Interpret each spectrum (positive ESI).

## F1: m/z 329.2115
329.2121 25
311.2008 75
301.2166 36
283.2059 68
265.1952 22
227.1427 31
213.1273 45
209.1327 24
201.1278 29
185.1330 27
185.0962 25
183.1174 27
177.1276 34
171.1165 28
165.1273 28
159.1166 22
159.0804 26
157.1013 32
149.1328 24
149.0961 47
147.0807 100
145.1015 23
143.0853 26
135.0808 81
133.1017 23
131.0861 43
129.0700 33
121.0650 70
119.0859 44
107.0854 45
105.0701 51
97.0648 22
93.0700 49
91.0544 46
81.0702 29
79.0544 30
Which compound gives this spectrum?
Composition C21H29O3+; not identified further. Confidence 1.00.
Peak formulas, by exact mass: 79.0544 = C6H7+; 81.0702 = C6H9+; 91.0544 = C7H7+; 93.0700 = C7H9+; 97.0648 = C6H9O+; 105.0701 = C8H9+; 107.0854 = C8H11+; 119.0859 = C9H11+; 121.0650 = C8H9O+; 129.0700 = C10H9+; 131.0861 = C10H11+; 133.1017 = C10H13+; 135.0808 = C9H11O+; 143.0853 = C11H11+; 145.1015 = C11H13+; 147.0807 = C10H11O+; 149.0961 = C10H13O+; 149.1328 = C11H17+; 157.1013 = C12H13+; 159.0804 = C11H11O+; 159.1166 = C12H15+; 165.1273 = C11H17O+; 171.1165 = C13H15+; 177.1276 = C12H17O+; 183.1174 = C14H15+; 185.0962 = C13H13O+; 185.1330 = C14H17+; 201.1278 = C14H17O+; 209.1327 = C16H17+; 213.1273 = C15H17O+; 227.1427 = C16H19O+; 265.1952 = C20H25+; 283.2059 = C20H27O+; 301.2166 = C20H29O2+; 311.2008 = C21H27O2+; 329.2121 = precursor

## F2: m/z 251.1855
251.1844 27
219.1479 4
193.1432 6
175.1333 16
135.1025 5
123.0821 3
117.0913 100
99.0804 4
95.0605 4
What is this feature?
Likely formula C12H26O5 ([M+H]+, ion C12H27O5+). Likely class: Organooxygen compounds. Confidence 0.99.
Peak formulas, by exact mass: 117.0913 = C6H13O2+; 135.1025 = C6H15O3+; 175.1333 = C9H19O3+; 193.1432 = C9H21O4+; 251.1844 = precursor
Structure candidates for C12H26O5 [M+H]+, most likely first: CC(O)COCC(C)OC(C)COCC(C)O, p=29%; Tetrapropylene glycol, CC(O)COC(C)COC(C)COC(C)CO, p=18%; CC(O)COC(C)COCC(C)OCC(C)O, p=17%; 1-[2-[2-(2-hydroxypropoxy)propoxy]propoxy]propan-2-ol, CC(O)COCC(C)OCC(C)OCC(C)O, p=9%; 3-[3-[3-(3-hydroxypropoxy)propoxy]propoxy]propan-1-ol, OCCCOCCCOCCCOCCCO, p=9%; other, p=18%

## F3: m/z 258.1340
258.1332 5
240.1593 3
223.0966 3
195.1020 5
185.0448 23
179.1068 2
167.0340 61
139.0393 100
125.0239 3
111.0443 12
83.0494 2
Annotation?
Likely formula C12H16O5 ([M+NH4]+, ion C12H20NO5+). Confidence 0.97.
Peak formulas, by exact mass: 111.0443 = C6H7O2+; 139.0393 = C7H7O3+; 185.0448 = C8H9O5+; 195.1020 = C11H15O3+; 258.1332 = precursor

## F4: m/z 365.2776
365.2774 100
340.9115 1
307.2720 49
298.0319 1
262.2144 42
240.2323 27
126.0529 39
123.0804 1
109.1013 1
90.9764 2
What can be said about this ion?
[M+Na]+ of C19H38N2O3: Lauramidopropyl betaine, CCCCCCCCCCCC(=O)NCCC[N+](C)(C)CC(=O)[O-], or an isomer much like it. Likely class: Carboxylic acids and derivatives. Confidence 0.94.
Peak formulas, by exact mass: 126.0529 = C4H9NNaO2+; 240.2323 = C15H30NO+; 262.2144 = C15H29NNaO+; 307.2720 = C17H36N2NaO+; 365.2774 = precursor
Structure candidates for C19H38N2O3 [M+Na]+, most likely first: Lauramidopropyl betaine, CCCCCCCCCCCC(=O)NCCC[N+](C)(C)CC(=O)[O-], p=94%; other, p=6%

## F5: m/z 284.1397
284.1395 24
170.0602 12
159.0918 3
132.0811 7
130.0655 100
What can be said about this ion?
C16H17N3O2, seen as [M+H]+. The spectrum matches cyclo(L-Trp-L-Pro), O=C1NC(Cc2c[nH]c3ccccc23)C(=O)N2CCCC12 (MSI level 2).
Peak formulas, by exact mass: 130.0655 = C9H8N+ indolylmethyl (quinolinium); 132.0811 = C9H10N+ from *Cc1c[nH]c2ccccc12; 159.0918 = C10H11N2+ tryptophan immonium; 170.0602 = C11H8NO+; 284.1395 = precursor

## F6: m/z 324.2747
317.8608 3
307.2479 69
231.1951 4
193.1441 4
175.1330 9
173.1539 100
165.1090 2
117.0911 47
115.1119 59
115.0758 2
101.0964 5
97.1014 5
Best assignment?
Likely formula C16H34O5 ([M+NH4]+, ion C16H38NO5+). Likely class: Organooxygen compounds. Confidence 0.99.
Peak formulas, by exact mass: 97.1014 = C7H13+; 101.0964 = C6H13O+; 115.1119 = C7H15O+; 117.0911 = C6H13O2+; 173.1539 = C10H21O2+; 175.1330 = C9H19O3+; 307.2479 = C16H35O5+
Structure candidates for C16H34O5 [M+NH4]+, most likely first: CCCCOCC(C)OCC(C)OCC(C)OCC(C)O, p=45%; 3-[3-[3-(3-butoxypropoxy)propoxy]propoxy]propan-1-ol, CCCCOCCCOCCCOCCCOCCCO, p=16%; 2-[2-[2-(2-butoxypropoxy)propoxy]propoxy]propan-1-ol, CCCCOC(C)COC(C)COC(C)COC(C)CO, p=4%; other, p=35%

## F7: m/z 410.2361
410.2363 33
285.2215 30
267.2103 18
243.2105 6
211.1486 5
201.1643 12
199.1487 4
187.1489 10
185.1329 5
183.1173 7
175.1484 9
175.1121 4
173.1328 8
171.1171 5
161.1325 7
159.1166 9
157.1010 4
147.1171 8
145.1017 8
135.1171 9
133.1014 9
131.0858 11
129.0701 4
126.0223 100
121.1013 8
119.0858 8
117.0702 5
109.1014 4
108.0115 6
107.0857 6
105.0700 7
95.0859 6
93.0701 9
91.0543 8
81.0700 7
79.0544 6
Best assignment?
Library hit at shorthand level: FA 20:5 amide of taurine | C22H35NO4S | [M+H]+.
Peak formulas, by exact mass: 79.0544 = C6H7+; 81.0700 = C6H9+; 91.0543 = C7H7+; 93.0701 = C7H9+; 95.0859 = C7H11+; 105.0700 = C8H9+; 107.0857 = C8H11+; 109.1014 = C8H13+; 117.0702 = C9H9+; 119.0858 = C9H11+; 121.1013 = C9H13+; 126.0223 = C2H8NO3S+; 129.0701 = C10H9+; 131.0858 = C10H11+; 133.1014 = C10H13+; 135.1171 = C10H15+; 145.1017 = C11H13+; 147.1171 = C11H15+; 157.1010 = C12H13+; 159.1166 = C12H15+; 161.1325 = C12H17+; 171.1171 = C13H15+; 173.1328 = C13H17+; 175.1484 = C13H19+; 183.1173 = C14H15+; 185.1329 = C14H17+; 187.1489 = C14H19+; 199.1487 = C15H19+; 201.1643 = C15H21+; 211.1486 = C16H19+; 243.2105 = C18H27+; 267.2103 = C20H27+; 285.2215 = C20H29O+; 410.2363 = precursor

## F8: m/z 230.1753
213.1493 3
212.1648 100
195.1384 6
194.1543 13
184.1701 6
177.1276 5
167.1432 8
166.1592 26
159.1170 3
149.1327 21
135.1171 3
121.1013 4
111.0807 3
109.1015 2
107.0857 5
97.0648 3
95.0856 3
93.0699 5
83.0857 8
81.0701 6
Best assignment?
Likely formula C12H23NO3 ([M+H]+, ion C12H24NO3+). Confidence 0.98.
Peak formulas, by exact mass: 81.0701 = C6H9+; 83.0857 = C6H11+; 93.0699 = C7H9+; 107.0857 = C8H11+; 121.1013 = C9H13+; 149.1327 = C11H17+; 166.1592 = C11H20N+; 167.1432 = C11H19O+; 177.1276 = C12H17O+; 184.1701 = C11H22NO+; 194.1543 = C12H20NO+; 195.1384 = C12H19O2+; 212.1648 = C12H22NO2+
Structure candidates for C12H23NO3 [M+H]+, most likely first: 12-amino-12-oxododecanoic acid, NC(=O)CCCCCCCCCCC(=O)O (in silico), p=21%; other, p=79%

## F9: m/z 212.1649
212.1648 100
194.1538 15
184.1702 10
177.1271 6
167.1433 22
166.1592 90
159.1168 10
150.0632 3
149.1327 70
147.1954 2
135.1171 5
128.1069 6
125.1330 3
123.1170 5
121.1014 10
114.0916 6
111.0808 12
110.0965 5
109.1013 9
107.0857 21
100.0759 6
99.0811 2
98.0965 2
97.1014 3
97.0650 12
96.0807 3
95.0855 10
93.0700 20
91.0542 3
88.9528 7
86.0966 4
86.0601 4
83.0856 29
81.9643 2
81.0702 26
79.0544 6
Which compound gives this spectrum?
Composition C12H22NO2+; not identified further. Confidence 1.00.
Peak formulas, by exact mass: 79.0544 = C6H7+; 81.0702 = C6H9+; 83.0856 = C6H11+; 86.0601 = C4H8NO+; 86.0966 = C5H12N+; 93.0700 = C7H9+; 95.0855 = C7H11+; 97.0650 = C6H9O+; 100.0759 = C5H10NO+; 107.0857 = C8H11+; 109.1013 = C8H13+; 110.0965 = C7H12N+; 111.0808 = C7H11O+; 114.0916 = C6H12NO+; 121.1014 = C9H13+; 123.1170 = C9H15+; 128.1069 = C7H14NO+; 135.1171 = C10H15+; 149.1327 = C11H17+; 159.1168 = C12H15+; 166.1592 = C11H20N+; 167.1433 = C11H19O+; 177.1271 = C12H17O+; 184.1702 = C11H22NO+; 194.1538 = C12H20NO+; 212.1648 = precursor

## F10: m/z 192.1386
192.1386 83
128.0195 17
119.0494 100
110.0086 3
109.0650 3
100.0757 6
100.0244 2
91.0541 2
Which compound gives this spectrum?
Composition C12H18NO+; not identified further. Likely class: Benzene and substituted derivatives. Confidence 1.00.
Peak formulas, by exact mass: 100.0757 = C5H10NO+; 119.0494 = C8H7O+; 192.1386 = precursor

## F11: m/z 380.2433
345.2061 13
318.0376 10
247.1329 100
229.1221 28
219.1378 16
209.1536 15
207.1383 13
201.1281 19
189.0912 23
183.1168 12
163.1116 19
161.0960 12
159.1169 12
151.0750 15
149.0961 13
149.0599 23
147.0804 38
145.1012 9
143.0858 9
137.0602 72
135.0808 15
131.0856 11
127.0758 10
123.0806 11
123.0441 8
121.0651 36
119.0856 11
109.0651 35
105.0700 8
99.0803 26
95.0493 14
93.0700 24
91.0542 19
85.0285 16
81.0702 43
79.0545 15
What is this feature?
Likely formula C21H30O5 ([M+NH4]+, ion C21H34NO5+). Confidence 0.98.
Peak formulas, by exact mass: 79.0545 = C6H7+; 81.0702 = C6H9+; 85.0285 = C4H5O2+; 91.0542 = C7H7+; 93.0700 = C7H9+; 95.0493 = C6H7O+; 99.0803 = C6H11O+; 105.0700 = C8H9+; 109.0651 = C7H9O+; 119.0856 = C9H11+; 121.0651 = C8H9O+; 123.0441 = C7H7O2+; 123.0806 = C8H11O+; 127.0758 = C7H11O2+; 131.0856 = C10H11+; 135.0808 = C9H11O+; 137.0602 = C8H9O2+; 143.0858 = C11H11+; 145.1012 = C11H13+; 147.0804 = C10H11O+; 149.0599 = C9H9O2+; 149.0961 = C10H13O+; 151.0750 = C9H11O2+; 159.1169 = C12H15+; 161.0960 = C11H13O+; 163.1116 = C11H15O+; 183.1168 = C14H15+; 189.0912 = C12H13O2+; 201.1281 = C14H17O+; 207.1383 = C13H19O2+; 209.1536 = C13H21O2+; 219.1378 = C14H19O2+; 247.1329 = C15H19O3+; 345.2061 = C21H29O4+

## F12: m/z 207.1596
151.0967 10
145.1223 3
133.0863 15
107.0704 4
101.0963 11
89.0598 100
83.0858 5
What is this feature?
Best structure, with high confidence: Triethylene glycol monobutyl ether, CCCCOCCOCCOCCO (C10H22O4, [M+H]+). Confidence 0.98.
Peak formulas, by exact mass: 83.0858 = C6H11+; 89.0598 = C4H9O2+ from *CCOCCO; 101.0963 = C6H13O+ from *CCOCCCC; 133.0863 = C6H13O3+ from *CCOCCOCCO; 151.0967 = C6H15O4+ from *OCCOCCOCCO
Structure candidates for C10H22O4 [M+H]+, most likely first: Triethylene glycol monobutyl ether, CCCCOCCOCCOCCO, p=98%; other, p=2%

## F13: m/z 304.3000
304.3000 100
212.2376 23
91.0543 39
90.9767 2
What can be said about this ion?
[M]+ of C21H38N: Benzododecinium, CCCCCCCCCCCC[N+](C)(C)Cc1ccccc1, or an isomer much like it. Likely class: Benzene and substituted derivatives. Confidence 0.97.
Peak formulas, by exact mass: 91.0543 = C7H7+; 212.2376 = C14H30N+; 304.3000 = precursor
Structure candidates for C21H38N [M]+, most likely first: Benzododecinium, CCCCCCCCCCCC[N+](C)(C)Cc1ccccc1, p=97%; other, p=3%

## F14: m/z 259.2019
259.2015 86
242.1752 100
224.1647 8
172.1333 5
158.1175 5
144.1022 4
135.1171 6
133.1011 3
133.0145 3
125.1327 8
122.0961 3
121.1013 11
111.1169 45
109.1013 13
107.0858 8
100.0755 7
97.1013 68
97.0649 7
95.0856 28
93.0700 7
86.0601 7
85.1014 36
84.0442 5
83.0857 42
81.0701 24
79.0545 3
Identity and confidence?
Composition C13H27N2O3+; not identified further. Confidence 0.94.
Peak formulas, by exact mass: 81.0701 = C6H9+; 83.0857 = C6H11+; 84.0442 = C4H6NO+; 85.1014 = C6H13+; 86.0601 = C4H8NO+; 93.0700 = C7H9+; 95.0856 = C7H11+; 97.0649 = C6H9O+; 97.1013 = C7H13+; 100.0755 = C5H10NO+; 107.0858 = C8H11+; 109.1013 = C8H13+; 111.1169 = C8H15+; 121.1013 = C9H13+; 125.1327 = C9H17+; 135.1171 = C10H15+; 144.1022 = C7H14NO2+; 158.1175 = C8H16NO2+; 172.1333 = C9H18NO2+; 224.1647 = C13H22NO2+; 242.1752 = C13H24NO3+; 259.2015 = precursor

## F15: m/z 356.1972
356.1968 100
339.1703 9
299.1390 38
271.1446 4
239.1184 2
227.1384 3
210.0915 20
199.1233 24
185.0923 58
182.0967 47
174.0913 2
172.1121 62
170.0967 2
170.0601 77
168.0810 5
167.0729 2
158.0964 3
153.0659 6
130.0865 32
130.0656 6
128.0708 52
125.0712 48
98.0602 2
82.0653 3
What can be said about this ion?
Likely formula C20H25N3O3 ([M+H]+, ion C20H26N3O3+). Likely class: Harmala alkaloids. Confidence 0.99.
Peak formulas, by exact mass: 125.0712 = C6H9N2O+; 128.0708 = C6H10NO2+; 130.0656 = C9H8N+; 130.0865 = C6H12NO2+; 153.0659 = C7H9N2O2+; 168.0810 = C12H10N+; 170.0601 = C11H8NO+; 172.1121 = C12H14N+; 182.0967 = C13H12N+; 185.0923 = C8H13N2O3+; 199.1233 = C13H15N2+; 210.0915 = C14H12NO+; 271.1446 = C16H19N2O2+; 299.1390 = C17H19N2O3+; 339.1703 = C20H23N2O3+; 356.1968 = precursor
Structure candidates for C20H25N3O3 [M+H]+, most likely first: COC(=O)C1CCCN1C(=O)C1Cc2c([nH]c3ccccc23)C(C)(C)N1 (in silico), p=16%; other, p=84%

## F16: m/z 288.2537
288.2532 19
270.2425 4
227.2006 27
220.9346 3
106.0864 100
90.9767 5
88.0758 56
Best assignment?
[M+H]+ of C16H33NO3: Lauryl diethanolamide, CCCCCCCCCCCC(=O)N(CCO)CCO, or an isomer much like it. Likely class: Fatty Acyls. Confidence 0.99.
Peak formulas, by exact mass: 88.0758 = C4H10NO+; 106.0864 = C4H12NO2+; 227.2006 = C14H27O2+; 288.2532 = precursor
Structure candidates for C16H33NO3 [M+H]+, most likely first: Lauryl diethanolamide, CCCCCCCCCCCC(=O)N(CCO)CCO, p=16%; other, p=84%

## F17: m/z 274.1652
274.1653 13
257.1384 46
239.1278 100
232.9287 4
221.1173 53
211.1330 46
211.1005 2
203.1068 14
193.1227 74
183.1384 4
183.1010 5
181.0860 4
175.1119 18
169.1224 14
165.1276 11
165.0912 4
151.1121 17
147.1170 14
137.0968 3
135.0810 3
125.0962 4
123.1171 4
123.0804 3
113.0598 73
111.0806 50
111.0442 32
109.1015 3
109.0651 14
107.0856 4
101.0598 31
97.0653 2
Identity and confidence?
Composition C13H24NO5+; not identified further. Confidence 1.00.
Peak formulas, by exact mass: 101.0598 = C5H9O2+; 109.0651 = C7H9O+; 111.0442 = C6H7O2+; 111.0806 = C7H11O+; 113.0598 = C6H9O2+; 123.1171 = C9H15+; 147.1170 = C11H15+; 151.1121 = C10H15O+; 165.0912 = C10H13O2+; 165.1276 = C11H17O+; 169.1224 = C10H17O2+; 175.1119 = C12H15O+; 181.0860 = C10H13O3+; 183.1010 = C10H15O3+; 183.1384 = C11H19O2+; 193.1227 = C12H17O2+; 203.1068 = C13H15O2+; 211.1330 = C12H19O3+; 221.1173 = C13H17O3+; 239.1278 = C13H19O4+; 257.1384 = C13H21O5+; 274.1653 = precursor

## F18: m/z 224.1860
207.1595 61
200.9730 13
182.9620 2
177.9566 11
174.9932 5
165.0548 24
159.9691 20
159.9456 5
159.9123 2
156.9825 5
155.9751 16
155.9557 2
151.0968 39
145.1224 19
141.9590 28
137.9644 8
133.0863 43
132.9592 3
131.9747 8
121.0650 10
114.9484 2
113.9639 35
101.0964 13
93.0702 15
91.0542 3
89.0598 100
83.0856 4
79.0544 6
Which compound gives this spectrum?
Best structure, with high confidence: Triethylene glycol monobutyl ether, CCCCOCCOCCOCCO (C10H22O4, [M+NH4]+). Confidence 0.97.
Peak formulas, by exact mass: 79.0544 = C6H7+; 83.0856 = C6H11+; 89.0598 = C4H9O2+ from *CCOCCO; 93.0702 = C7H9+; 101.0964 = C6H13O+ from *CCOCCCC; 145.1224 = C8H17O2+ from *CCOCCOCCCC; 151.0968 = C6H15O4+ from *OCCOCCOCCO; 207.1595 = C10H23O4+
Structure candidates for C10H22O4 [M+NH4]+, most likely first: Triethylene glycol monobutyl ether, CCCCOCCOCCOCCO, p=97%; other, p=3%

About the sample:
Acquired on: Q Exactive
Preparation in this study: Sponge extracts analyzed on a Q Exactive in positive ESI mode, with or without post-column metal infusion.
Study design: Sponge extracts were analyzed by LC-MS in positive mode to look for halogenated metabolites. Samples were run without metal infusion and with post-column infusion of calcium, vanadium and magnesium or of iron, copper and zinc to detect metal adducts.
Method: positive mode, no metal infusion
Material: sponge extract
Project: 06102022 QE pos-mode
Tags: sponge, metal, halogen
